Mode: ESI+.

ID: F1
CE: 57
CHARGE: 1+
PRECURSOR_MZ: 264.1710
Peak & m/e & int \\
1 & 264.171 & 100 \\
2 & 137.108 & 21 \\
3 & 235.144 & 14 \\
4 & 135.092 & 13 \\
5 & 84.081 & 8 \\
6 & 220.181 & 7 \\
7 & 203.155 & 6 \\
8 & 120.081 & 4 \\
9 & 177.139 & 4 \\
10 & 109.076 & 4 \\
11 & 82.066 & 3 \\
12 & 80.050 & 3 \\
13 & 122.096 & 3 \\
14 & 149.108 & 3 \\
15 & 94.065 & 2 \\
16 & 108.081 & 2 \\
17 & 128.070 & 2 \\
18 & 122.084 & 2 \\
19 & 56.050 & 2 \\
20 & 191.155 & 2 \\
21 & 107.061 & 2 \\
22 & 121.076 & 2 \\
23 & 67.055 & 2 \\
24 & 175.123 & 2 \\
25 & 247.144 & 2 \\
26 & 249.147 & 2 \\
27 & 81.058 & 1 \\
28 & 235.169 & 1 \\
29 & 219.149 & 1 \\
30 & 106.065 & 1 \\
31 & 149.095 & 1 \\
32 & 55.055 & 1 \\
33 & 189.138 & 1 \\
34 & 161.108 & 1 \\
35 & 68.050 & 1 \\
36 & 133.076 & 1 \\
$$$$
Likely formula C14H21N3O2 ([M+H]+, ion C14H22N3O2+). (p = 0.77). Retention time: 2.0 min.

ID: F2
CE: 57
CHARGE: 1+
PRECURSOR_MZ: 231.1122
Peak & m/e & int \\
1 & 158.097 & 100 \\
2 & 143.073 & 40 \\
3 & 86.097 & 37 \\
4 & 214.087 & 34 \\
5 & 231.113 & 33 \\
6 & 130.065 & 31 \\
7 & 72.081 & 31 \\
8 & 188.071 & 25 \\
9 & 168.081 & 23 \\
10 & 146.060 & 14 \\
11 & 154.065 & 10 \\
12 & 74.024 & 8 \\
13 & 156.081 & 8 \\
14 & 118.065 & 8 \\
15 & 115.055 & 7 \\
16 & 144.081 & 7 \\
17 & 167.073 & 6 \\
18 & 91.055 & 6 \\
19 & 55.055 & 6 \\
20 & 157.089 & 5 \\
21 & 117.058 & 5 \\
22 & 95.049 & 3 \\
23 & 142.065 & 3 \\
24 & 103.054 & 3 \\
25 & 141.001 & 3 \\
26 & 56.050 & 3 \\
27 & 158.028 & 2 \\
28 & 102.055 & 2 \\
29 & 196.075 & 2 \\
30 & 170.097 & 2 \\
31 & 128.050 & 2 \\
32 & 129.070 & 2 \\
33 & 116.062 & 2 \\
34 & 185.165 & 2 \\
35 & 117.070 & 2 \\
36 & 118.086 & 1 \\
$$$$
Tentative: Tetrahydroharman-3-carboxylic acid (C13H14N2O2, [M+H]+), CC1NC(C(=O)O)Cc2c1[nH]c1ccccc21, or a close isomer. Retention time: 2.2 min.

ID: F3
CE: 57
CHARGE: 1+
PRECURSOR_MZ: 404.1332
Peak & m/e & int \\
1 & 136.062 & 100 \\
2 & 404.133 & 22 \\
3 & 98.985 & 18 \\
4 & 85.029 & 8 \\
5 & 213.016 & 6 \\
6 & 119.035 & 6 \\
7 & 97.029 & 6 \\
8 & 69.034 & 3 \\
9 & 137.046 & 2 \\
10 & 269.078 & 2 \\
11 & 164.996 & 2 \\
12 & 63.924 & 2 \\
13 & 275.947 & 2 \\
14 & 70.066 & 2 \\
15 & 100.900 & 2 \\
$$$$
Likely formula C14H22N5O7P ([M+H]+, ion C14H23N5O7P+). Likely class: Purine nucleotides. (p = 0.98). Retention time: 2.2 min.
Possible structures for C14H22N5O7P [M+H]+ (probability): B-Factor, CCCCOP(=O)(O)OC1C(CO)OC(n2cnc3c(N)ncnc32)C1O 27% | CCCCOC1C(OP(=O)(O)O)C(CO)OC1n1cnc2c(N)ncnc21 (in silico) 4% | CCCCOP(=O)(O)OC1C(O)C(CO)OC1n1cnc2c(N)ncnc21 (in silico) 3% | other 66%

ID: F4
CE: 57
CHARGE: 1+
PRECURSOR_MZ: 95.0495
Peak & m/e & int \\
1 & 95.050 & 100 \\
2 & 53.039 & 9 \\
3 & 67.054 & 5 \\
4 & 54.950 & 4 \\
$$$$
Fragments: 67.054 C5H7+, 53.039 C4H5+. Composition C6H7O+; not identified further. May be an in-source fragment. (p = 0.98). Retention time: 3.3 min.

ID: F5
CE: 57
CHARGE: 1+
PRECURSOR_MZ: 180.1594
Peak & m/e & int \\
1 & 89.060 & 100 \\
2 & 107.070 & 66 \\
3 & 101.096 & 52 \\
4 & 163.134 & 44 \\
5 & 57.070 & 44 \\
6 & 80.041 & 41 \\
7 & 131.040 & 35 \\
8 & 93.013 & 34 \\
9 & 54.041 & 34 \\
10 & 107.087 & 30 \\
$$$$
Composition C8H22NO3+; not identified further. (p = 0.98). Retention time: 3.6 min.

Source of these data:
MS platform: Thermo Q Exactive HF hybrid Orbitrap
Run type: medium control
Medium: Brain Heart Infusion
Dose: 20 µM
Material: bacterial growth medium
Sample metadata: sample source: bacterial growth media; factor: Telmisartan
Data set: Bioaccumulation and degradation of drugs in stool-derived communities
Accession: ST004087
